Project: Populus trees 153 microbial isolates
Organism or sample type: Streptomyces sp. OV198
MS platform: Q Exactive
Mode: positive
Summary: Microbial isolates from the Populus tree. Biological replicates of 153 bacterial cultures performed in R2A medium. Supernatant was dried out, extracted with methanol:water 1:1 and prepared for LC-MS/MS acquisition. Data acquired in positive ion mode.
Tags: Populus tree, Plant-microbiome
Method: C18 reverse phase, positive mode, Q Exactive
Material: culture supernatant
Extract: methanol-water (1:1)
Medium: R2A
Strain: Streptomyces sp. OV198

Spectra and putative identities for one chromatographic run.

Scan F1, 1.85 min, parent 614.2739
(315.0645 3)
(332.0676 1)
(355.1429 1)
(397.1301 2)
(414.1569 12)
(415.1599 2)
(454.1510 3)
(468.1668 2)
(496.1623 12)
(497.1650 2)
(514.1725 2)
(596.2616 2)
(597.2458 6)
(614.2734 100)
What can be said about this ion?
C29H37FN7O7+ fits the precursor and fragments; [M+H]+ of C29H36FN7O7. Structure not assigned.
Assigned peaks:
614.2734: C29H37FN7O7+ (precursor)
597.2458: C29H34FN6O7+ (NH3 lost)
596.2616: C29H35FN7O6+ (H2O lost)
514.1725: C24H25FN5O7+
496.1623: C24H23FN5O6+
454.1510: C22H21FN5O5+
414.1569: C20H21FN5O4+

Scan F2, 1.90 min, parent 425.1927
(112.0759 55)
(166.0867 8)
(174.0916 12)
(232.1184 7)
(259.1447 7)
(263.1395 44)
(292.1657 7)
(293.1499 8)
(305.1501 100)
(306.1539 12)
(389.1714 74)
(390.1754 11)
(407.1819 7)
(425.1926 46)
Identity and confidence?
C20H29N2O8+; most likely C20H28N2O8 as [M+H]+. No structure assigned. Class: Carboxylic acids and derivatives. (p = 0.98).
Assigned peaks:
425.1926: C20H29N2O8+ (precursor)
407.1819: C20H27N2O7+ (H2O lost)
389.1714: C20H25N2O6+ (2 H2O lost)
305.1501: C16H21N2O4+
293.1499: C15H21N2O4+
263.1395: C14H19N2O3+
259.1447: C15H19N2O2+
232.1184: C10H18NO5+
174.0916: C11H12NO+
166.0867: C9H12NO2+
112.0759: C6H10NO+

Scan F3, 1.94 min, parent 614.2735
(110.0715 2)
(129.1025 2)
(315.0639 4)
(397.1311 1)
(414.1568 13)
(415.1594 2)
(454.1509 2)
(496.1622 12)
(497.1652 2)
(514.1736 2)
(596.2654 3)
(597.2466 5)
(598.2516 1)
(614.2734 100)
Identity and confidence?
Ion C29H37FN7O7+; neutral C29H36FN7O7, RDBE 15; structure open.
Assigned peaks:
614.2734: C29H37FN7O7+ (precursor)
597.2466: C29H34FN6O7+ (NH3 lost)
596.2654: C29H35FN7O6+ (H2O lost)
514.1736: C24H25FN5O7+
496.1622: C24H23FN5O6+
454.1509: C22H21FN5O5+
414.1568: C20H21FN5O4+
397.1311: C20H18FN4O4+
129.1025: C6H13N2O+

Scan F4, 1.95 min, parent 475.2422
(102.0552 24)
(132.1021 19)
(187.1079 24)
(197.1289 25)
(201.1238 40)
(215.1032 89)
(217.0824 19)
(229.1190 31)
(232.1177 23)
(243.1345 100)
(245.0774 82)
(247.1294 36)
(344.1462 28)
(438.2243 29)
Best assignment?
C20H35N4O9+; most likely C20H34N4O9 as [M+H]+. No structure assigned. Class: Polypeptides. (p = 0.95).
Assigned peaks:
344.1462: C14H22N3O7+
247.1294: C10H19N2O5+
245.0774: C9H13N2O6+
243.1345: C11H19N2O4+
232.1177: C10H18NO5+
229.1190: C10H17N2O4+
217.0824: C8H13N2O5+
215.1032: C9H15N2O4+
201.1238: C9H17N2O3+
197.1289: C10H17N2O2+
187.1079: C8H15N2O3+
132.1021: C6H14NO2+
102.0552: C4H8NO2+

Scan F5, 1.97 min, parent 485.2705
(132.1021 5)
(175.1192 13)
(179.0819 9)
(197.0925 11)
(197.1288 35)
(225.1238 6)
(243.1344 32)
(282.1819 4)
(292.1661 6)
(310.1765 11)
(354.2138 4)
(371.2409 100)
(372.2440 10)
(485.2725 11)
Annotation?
Unknown.

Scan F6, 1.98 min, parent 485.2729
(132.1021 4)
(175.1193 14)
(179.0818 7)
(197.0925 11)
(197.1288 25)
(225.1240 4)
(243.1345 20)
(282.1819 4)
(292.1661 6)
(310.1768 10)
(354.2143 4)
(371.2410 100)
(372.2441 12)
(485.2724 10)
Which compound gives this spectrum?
Unknown.

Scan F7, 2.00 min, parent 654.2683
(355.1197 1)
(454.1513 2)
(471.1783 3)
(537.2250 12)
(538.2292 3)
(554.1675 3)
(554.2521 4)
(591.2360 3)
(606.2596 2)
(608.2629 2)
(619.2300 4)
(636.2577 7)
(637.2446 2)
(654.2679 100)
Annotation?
C31H37FN7O8+ fits the precursor and fragments; [M+H]+ of C31H36FN7O8. Structure not assigned.
Assigned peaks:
654.2679: C31H37FN7O8+ (precursor)
637.2446: C31H34FN6O8+ (NH3 lost)
636.2577: C31H35FN7O7+ (H2O lost)
619.2300: C31H32FN6O7+ (H2O + NH3 lost)
608.2629: C30H35FN7O6+ (CH2O2 lost)
591.2360: C30H32FN6O6+ (CH5NO2 lost)
554.1675: C26H25FN5O8+

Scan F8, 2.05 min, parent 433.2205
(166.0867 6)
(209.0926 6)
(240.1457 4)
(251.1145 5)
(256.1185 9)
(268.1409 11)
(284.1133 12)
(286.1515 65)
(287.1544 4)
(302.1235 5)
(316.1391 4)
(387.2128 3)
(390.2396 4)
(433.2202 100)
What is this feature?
C20H29N6O5+; most likely C20H28N6O5 as [M+H]+. No structure assigned. Class: Polypeptides. (p = 0.97).
Assigned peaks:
433.2202: C20H29N6O5+ (precursor)
387.2128: C19H27N6O3+ (CH2O2 lost)
286.1515: C11H20N5O4+
284.1133: C14H14N5O2+
268.1409: C11H18N5O3+
251.1145: C11H15N4O3+
240.1457: C10H18N5O2+
209.0926: C10H13N2O3+
166.0867: C9H12NO2+

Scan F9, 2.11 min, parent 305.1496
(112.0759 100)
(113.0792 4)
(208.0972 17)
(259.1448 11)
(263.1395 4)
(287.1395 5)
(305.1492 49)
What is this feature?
C16H21N2O4+; most likely C16H20N2O4 as [M+H]+. No structure assigned. Class: Carboxylic acids and derivatives. (p = 0.97).
Assigned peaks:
305.1492: C16H21N2O4+ (precursor)
287.1395: C16H19N2O3+ (H2O lost)
263.1395: C14H19N2O3+ (C2H2O lost)
259.1448: C15H19N2O2+ (CH2O2 lost)
208.0972: C11H14NO3+ (C5H7NO lost)
112.0759: C6H10NO+
Chance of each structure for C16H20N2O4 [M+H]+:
CC(=O)N1CCCC1C(=O)NC(Cc1ccccc1)C(=O)O 0.23
CC(=O)NC(Cc1ccccc1)C(=O)N1CCCC1C(=O)O 0.04
other 0.73

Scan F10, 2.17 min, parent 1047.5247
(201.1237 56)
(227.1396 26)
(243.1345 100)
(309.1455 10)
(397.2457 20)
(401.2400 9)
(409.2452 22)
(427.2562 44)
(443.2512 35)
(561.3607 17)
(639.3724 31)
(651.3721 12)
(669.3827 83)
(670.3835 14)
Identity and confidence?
No annotation.

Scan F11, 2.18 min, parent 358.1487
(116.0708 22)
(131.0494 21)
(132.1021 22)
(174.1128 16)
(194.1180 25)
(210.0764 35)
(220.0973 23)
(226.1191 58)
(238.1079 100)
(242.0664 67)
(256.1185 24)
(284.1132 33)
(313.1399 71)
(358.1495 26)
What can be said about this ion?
Ion formula C16H24NO8+; adduct and structure open. (p = 0.97).
Assigned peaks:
358.1495: C16H24NO8+ (precursor)
284.1132: C13H18NO6+ (C3H6O2 lost)
256.1185: C12H18NO5+
242.0664: C10H12NO6+
238.1079: C12H16NO4+
220.0973: C12H14NO3+
210.0764: C10H12NO4+
194.1180: C11H16NO2+
174.1128: C8H16NO3+
132.1021: C6H14NO2+
131.0494: C9H7O+
116.0708: C5H10NO2+

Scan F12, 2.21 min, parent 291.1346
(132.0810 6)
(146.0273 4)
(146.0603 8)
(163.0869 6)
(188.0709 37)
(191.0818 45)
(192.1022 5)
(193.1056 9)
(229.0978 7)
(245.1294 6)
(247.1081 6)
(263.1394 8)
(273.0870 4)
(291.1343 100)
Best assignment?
C15H19N2O4+; most likely C15H18N2O4 as [M+H]+. No structure assigned. (p = 0.93).
Assigned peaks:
291.1343: C15H19N2O4+ (precursor)
263.1394: C14H19N2O3+ (CO lost)
247.1081: C13H15N2O3+ (C2H4O lost)
245.1294: C14H17N2O2+ (CH2O2 lost)
229.0978: C13H13N2O2+ (C2H6O2 lost)
192.1022: C11H14NO2+ (C4H5NO2 lost)
191.0818: C10H11N2O2+
188.0709: C11H10NO2+
163.0869: C9H11N2O+
146.0603: C9H8NO+
132.0810: C9H10N+

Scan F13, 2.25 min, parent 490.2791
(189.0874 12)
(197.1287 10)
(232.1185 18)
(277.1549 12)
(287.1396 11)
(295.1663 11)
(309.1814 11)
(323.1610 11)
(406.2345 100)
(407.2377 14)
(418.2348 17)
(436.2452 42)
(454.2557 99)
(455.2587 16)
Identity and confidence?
Unknown.

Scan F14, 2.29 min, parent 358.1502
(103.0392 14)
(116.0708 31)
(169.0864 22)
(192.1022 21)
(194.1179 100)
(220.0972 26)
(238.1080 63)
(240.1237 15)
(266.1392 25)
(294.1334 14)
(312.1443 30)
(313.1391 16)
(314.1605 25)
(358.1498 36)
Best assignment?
Ion formula C16H24NO8+; adduct and structure open. (p = 1.00).
Assigned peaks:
358.1498: C16H24NO8+ (precursor)
314.1605: C15H24NO6+ (CO2 lost)
312.1443: C15H22NO6+ (CH2O2 lost)
294.1334: C15H20NO5+ (CH2O2 + H2O lost)
266.1392: C14H20NO4+ (C2H4O4 lost)
240.1237: C12H18NO4+
238.1080: C12H16NO4+
220.0972: C12H14NO3+
194.1179: C11H16NO2+
192.1022: C11H14NO2+
169.0864: C9H13O3+
116.0708: C5H10NO2+
103.0392: C4H7O3+

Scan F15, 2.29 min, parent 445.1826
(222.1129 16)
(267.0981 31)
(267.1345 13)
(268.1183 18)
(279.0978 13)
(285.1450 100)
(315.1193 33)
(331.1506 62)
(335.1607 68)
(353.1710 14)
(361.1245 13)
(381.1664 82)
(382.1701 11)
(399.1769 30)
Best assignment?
C19H29N2O10+; most likely C19H28N2O10 as [M+H]+. No structure assigned. (p = 0.91).
Assigned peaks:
399.1769: C18H27N2O8+ (CH2O2 lost)
381.1664: C18H25N2O7+ (CH2O2 + H2O lost)
361.1245: C14H21N2O9+ (C5H8O lost)
353.1710: C17H25N2O6+ (C2H4O4 lost)
335.1607: C17H23N2O5+
331.1506: C14H23N2O7+
315.1193: C13H19N2O7+
285.1450: C13H21N2O5+
279.0978: C13H15N2O5+
268.1183: C13H18NO5+
267.1345: C13H19N2O4+
267.0981: C12H15N2O5+
222.1129: C12H16NO3+

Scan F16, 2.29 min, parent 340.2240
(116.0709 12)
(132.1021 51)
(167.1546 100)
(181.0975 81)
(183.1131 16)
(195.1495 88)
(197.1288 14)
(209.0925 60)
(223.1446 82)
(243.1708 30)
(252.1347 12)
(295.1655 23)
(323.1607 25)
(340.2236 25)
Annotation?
C17H30N3O4+; most likely C17H29N3O4 as [M+H]+. No structure assigned. (p = 0.97).
Assigned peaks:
340.2236: C17H30N3O4+ (precursor)
295.1655: C15H23N2O4+ (C2H7N lost)
252.1347: C12H18N3O3+ (C5H12O lost)
243.1708: C12H23N2O3+ (C5H7NO lost)
223.1446: C12H19N2O2+
209.0925: C10H13N2O3+
197.1288: C10H17N2O2+
195.1495: C11H19N2O+
183.1131: C9H15N2O2+
181.0975: C9H13N2O2+
167.1546: C10H19N2+
132.1021: C6H14NO2+
116.0709: C5H10NO2+

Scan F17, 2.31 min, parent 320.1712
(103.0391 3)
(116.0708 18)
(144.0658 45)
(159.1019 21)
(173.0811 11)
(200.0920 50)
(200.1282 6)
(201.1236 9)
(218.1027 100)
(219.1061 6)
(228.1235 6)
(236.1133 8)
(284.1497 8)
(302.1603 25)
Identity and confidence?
C14H26NO7+; most likely C14H25NO7 as [M+H]+. No structure assigned. Class: Carboxylic acids and derivatives. (p = 0.89).
Assigned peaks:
302.1603: C14H24NO6+ (H2O lost)
284.1497: C14H22NO5+ (2 H2O lost)
236.1133: C9H18NO6+ (C5H8O lost)
228.1235: C11H18NO4+ (C3H8O3 lost)
218.1027: C9H16NO5+
200.1282: C10H18NO3+
200.0920: C9H14NO4+
173.0811: C8H13O4+
159.1019: C8H15O3+
144.0658: C6H10NO3+
116.0708: C5H10NO2+

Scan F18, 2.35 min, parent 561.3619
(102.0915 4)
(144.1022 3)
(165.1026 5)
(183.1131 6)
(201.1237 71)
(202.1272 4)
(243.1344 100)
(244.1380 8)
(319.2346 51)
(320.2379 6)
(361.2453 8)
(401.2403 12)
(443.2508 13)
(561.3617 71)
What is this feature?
C25H48N6O8, seen as [M+H]+. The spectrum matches deferoxamine, CC(=O)N(O)CCCCCNC(=O)CCC(=O)N(O)CCCCCNC(=O)CCC(=O)N(O)CCCCCN (MSI level 2). Class: Organic acids and derivatives > Carboxylic acids and derivatives.
Assigned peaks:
561.3617: C25H49N6O8+ (precursor)
443.2508: C20H35N4O7+
401.2403: C18H33N4O6+
361.2453: C16H33N4O5+
319.2346: C14H31N4O4+
243.1344: C11H19N2O4+
201.1237: C9H17N2O3+
183.1131: C9H15N2O2+
165.1026: C9H13N2O+
144.1022: C7H14NO2+
102.0915: C5H12NO+

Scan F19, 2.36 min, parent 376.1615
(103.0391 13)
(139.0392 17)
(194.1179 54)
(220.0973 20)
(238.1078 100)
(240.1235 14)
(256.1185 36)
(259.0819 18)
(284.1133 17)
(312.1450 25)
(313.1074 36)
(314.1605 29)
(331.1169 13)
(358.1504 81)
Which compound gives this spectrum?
C16H26NO9+; most likely C16H25NO9 as [M+H]+. No structure assigned. Class: Carboxylic acids and derivatives. (p = 0.98).
Assigned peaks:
358.1504: C16H24NO8+ (H2O lost)
314.1605: C15H24NO6+ (CH2O3 lost)
312.1450: C15H22NO6+ (CH2O2 + H2O lost)
284.1133: C13H18NO6+ (C3H8O3 lost)
259.0819: C11H15O7+
256.1185: C12H18NO5+
240.1235: C12H18NO4+
238.1078: C12H16NO4+
194.1179: C11H16NO2+
139.0392: C7H7O3+
103.0391: C4H7O3+

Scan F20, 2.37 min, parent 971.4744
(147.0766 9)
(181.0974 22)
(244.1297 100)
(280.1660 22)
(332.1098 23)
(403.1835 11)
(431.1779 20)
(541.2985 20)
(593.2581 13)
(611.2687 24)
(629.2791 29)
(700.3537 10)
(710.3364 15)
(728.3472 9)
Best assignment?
No annotation.

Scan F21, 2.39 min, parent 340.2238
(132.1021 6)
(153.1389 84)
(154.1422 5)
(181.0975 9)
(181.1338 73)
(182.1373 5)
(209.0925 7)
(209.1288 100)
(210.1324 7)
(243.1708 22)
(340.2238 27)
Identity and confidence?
C17H30N3O4+; most likely C17H29N3O4 as [M+H]+. No structure assigned. (p = 0.98).
Assigned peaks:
340.2238: C17H30N3O4+ (precursor)
243.1708: C12H23N2O3+ (C5H7NO lost)
209.1288: C11H17N2O2+
209.0925: C10H13N2O3+
181.1338: C10H17N2O+
181.0975: C9H13N2O2+
153.1389: C9H17N2+
132.1021: C6H14NO2+

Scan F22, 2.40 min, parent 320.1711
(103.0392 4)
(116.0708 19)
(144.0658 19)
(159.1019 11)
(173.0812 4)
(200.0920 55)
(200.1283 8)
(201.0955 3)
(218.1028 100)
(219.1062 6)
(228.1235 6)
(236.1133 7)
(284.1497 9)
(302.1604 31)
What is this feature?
C14H26NO7+; most likely C14H25NO7 as [M+H]+. No structure assigned. Class: Carboxylic acids and derivatives. (p = 0.89).
Assigned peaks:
302.1604: C14H24NO6+ (H2O lost)
284.1497: C14H22NO5+ (2 H2O lost)
236.1133: C9H18NO6+ (C5H8O lost)
228.1235: C11H18NO4+ (C3H8O3 lost)
218.1028: C9H16NO5+
200.1283: C10H18NO3+
200.0920: C9H14NO4+
159.1019: C8H15O3+
144.0658: C6H10NO3+
116.0708: C5H10NO2+
103.0392: C4H7O3+

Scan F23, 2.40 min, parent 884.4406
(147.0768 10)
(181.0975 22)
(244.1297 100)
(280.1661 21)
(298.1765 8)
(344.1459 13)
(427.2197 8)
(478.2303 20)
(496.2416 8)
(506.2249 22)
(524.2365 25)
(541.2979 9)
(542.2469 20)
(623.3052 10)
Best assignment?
Not annotated.

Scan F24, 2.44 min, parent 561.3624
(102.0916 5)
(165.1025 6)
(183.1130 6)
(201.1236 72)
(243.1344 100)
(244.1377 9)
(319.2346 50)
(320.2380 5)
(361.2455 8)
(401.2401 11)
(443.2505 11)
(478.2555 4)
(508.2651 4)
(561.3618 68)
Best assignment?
[M+H]+ of deferoxamine (C25H48N6O8); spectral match. CC(=O)N(O)CCCCCNC(=O)CCC(=O)N(O)CCCCCNC(=O)CCC(=O)N(O)CCCCCN. (Carboxylic acids and derivatives).
Assigned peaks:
561.3618: C25H49N6O8+ (precursor)
443.2505: C20H35N4O7+
401.2401: C18H33N4O6+
361.2455: C16H33N4O5+
319.2346: C14H31N4O4+
243.1344: C11H19N2O4+
201.1236: C9H17N2O3+
183.1130: C9H15N2O2+
165.1025: C9H13N2O+
102.0916: C5H12NO+

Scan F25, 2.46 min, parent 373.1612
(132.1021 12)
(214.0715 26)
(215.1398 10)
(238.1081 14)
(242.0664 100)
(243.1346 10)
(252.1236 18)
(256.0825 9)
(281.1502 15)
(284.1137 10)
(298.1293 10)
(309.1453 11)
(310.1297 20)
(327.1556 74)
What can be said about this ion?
C16H25N2O8+; most likely C16H24N2O8 as [M+H]+. No structure assigned. Class: Carboxylic acids and derivatives. (p = 0.94).
Assigned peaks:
327.1556: C15H23N2O6+ (CH2O2 lost)
310.1297: C15H20NO6+ (CH5NO2 lost)
309.1453: C15H21N2O5+ (CH2O2 + H2O lost)
298.1293: C14H20NO6+ (C2H5NO2 lost)
284.1137: C13H18NO6+ (C3H7NO2 lost)
281.1502: C14H21N2O4+ (C2H4O4 lost)
256.0825: C11H14NO6+
252.1236: C13H18NO4+
243.1346: C11H19N2O4+
242.0664: C10H12NO6+
238.1081: C12H16NO4+
215.1398: C10H19N2O3+
214.0715: C9H12NO5+
132.1021: C6H14NO2+

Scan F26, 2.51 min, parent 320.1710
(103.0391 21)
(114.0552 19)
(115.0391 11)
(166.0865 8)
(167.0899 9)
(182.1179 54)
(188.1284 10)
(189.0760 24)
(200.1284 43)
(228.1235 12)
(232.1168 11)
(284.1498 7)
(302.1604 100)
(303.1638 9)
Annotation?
C14H26NO7+; most likely C14H25NO7 as [M+H]+. No structure assigned. Class: Carboxylic acids and derivatives. (p = 0.98).
Assigned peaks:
302.1604: C14H24NO6+ (H2O lost)
284.1498: C14H22NO5+ (2 H2O lost)
228.1235: C11H18NO4+ (C3H8O3 lost)
200.1284: C10H18NO3+
189.0760: C8H13O5+
188.1284: C9H18NO3+
182.1179: C10H16NO2+
166.0865: C9H12NO2+
115.0391: C5H7O3+
114.0552: C5H8NO2+
103.0391: C4H7O3+

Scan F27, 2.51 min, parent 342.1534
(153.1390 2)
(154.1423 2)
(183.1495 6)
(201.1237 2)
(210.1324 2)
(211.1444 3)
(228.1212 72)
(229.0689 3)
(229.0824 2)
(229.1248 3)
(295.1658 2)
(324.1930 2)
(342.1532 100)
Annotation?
C14H25NNaO7+; most likely C14H25NO7 as [M+Na]+. No structure assigned. Class: Carboxylic acids and derivatives. This ion alone may not settle the call. (p = 0.92).
Assigned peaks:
342.1532: C14H25NNaO7+ (precursor)
228.1212: C9H19NNaO4+

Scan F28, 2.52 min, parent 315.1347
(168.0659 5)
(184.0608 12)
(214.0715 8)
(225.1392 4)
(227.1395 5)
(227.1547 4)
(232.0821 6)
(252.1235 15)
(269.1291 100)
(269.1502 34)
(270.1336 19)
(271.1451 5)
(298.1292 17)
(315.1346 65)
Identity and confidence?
No annotation.

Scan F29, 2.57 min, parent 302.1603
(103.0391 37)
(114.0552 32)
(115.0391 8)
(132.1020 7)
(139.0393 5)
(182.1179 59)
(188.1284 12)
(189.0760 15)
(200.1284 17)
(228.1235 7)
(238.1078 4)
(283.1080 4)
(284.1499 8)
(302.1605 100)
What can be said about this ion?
Ion formula probably C14H24NO6+. (p = 0.76).
Assigned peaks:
302.1605: C14H24NO6+ (precursor)
284.1499: C14H22NO5+ (H2O lost)
238.1078: C12H16NO4+ (C2H8O2 lost)
228.1235: C11H18NO4+ (C3H6O2 lost)
200.1284: C10H18NO3+
189.0760: C8H13O5+
188.1284: C9H18NO3+
182.1179: C10H16NO2+
139.0393: C7H7O3+
132.1020: C6H14NO2+
115.0391: C5H7O3+
114.0552: C5H8NO2+
103.0391: C4H7O3+

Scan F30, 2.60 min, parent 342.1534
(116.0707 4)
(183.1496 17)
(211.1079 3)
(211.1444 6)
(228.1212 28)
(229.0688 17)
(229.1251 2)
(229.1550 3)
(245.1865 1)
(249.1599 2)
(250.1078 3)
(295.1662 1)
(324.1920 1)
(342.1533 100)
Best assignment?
C14H25NNaO7+; most likely C14H25NO7 as [M+Na]+. No structure assigned. Class: Carboxylic acids and derivatives. This ion alone may not settle the call. (p = 0.93).
Assigned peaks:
342.1533: C14H25NNaO7+ (precursor)
250.1078: C13H16NO4+ (CH9NaO3 lost)
229.0688: C8H14NaO6+
228.1212: C9H19NNaO4+
116.0707: C5H10NO2+

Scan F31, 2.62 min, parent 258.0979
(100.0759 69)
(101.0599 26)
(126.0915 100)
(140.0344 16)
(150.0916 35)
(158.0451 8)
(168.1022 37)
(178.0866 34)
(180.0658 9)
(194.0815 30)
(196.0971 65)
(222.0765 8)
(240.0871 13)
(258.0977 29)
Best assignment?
C11H16NO6+; most likely C11H15NO6 as [M+H]+. No structure assigned. (p = 0.70).
Assigned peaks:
258.0977: C11H16NO6+ (precursor)
240.0871: C11H14NO5+ (H2O lost)
222.0765: C11H12NO4+ (2 H2O lost)
196.0971: C10H14NO3+ (CH2O3 lost)
194.0815: C10H12NO3+ (CH2O2 + H2O lost)
180.0658: C9H10NO3+ (C2H6O3 lost)
178.0866: C10H12NO2+ (CH4O4 lost)
168.1022: C9H14NO2+ (C2H2O4 lost)
158.0451: C6H8NO4+
150.0916: C9H12NO+
140.0344: C6H6NO3+
126.0915: C7H12NO+
101.0599: C5H9O2+
100.0759: C5H10NO+

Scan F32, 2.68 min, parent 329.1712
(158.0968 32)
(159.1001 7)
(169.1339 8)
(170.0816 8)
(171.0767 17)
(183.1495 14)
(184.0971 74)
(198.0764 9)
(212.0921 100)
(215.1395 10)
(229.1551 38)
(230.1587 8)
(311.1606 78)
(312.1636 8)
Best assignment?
C15H25N2O6+; most likely C15H24N2O6 as [M+H]+. No structure assigned. Class: Carboxylic acids and derivatives. (p = 0.99).
Assigned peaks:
311.1606: C15H23N2O5+ (H2O lost)
229.1551: C11H21N2O3+
215.1395: C10H19N2O3+
212.0921: C10H14NO4+
198.0764: C9H12NO4+
184.0971: C9H14NO3+
183.1495: C10H19N2O+
171.0767: C7H11N2O3+
170.0816: C8H12NO3+
169.1339: C9H17N2O+
158.0968: C11H12N+

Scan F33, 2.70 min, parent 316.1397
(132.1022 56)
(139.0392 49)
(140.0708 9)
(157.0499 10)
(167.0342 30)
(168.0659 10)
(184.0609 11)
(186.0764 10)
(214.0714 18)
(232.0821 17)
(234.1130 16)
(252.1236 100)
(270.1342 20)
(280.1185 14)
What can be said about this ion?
C14H22NO7+; most likely C14H21NO7 as [M+H]+. No structure assigned. Class: Carboxylic acids and derivatives. (p = 0.98).
Assigned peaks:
280.1185: C14H18NO5+ (2 H2O lost)
270.1342: C13H20NO5+ (CH2O2 lost)
252.1236: C13H18NO4+ (CH2O2 + H2O lost)
234.1130: C13H16NO3+ (CH6O4 lost)
232.0821: C9H14NO6+ (C5H8O lost)
214.0714: C9H12NO5+
186.0764: C8H12NO4+
184.0609: C8H10NO4+
168.0659: C8H10NO3+
167.0342: C8H7O4+
157.0499: C7H9O4+
140.0708: C7H10NO2+
139.0392: C7H7O3+
132.1022: C6H14NO2+
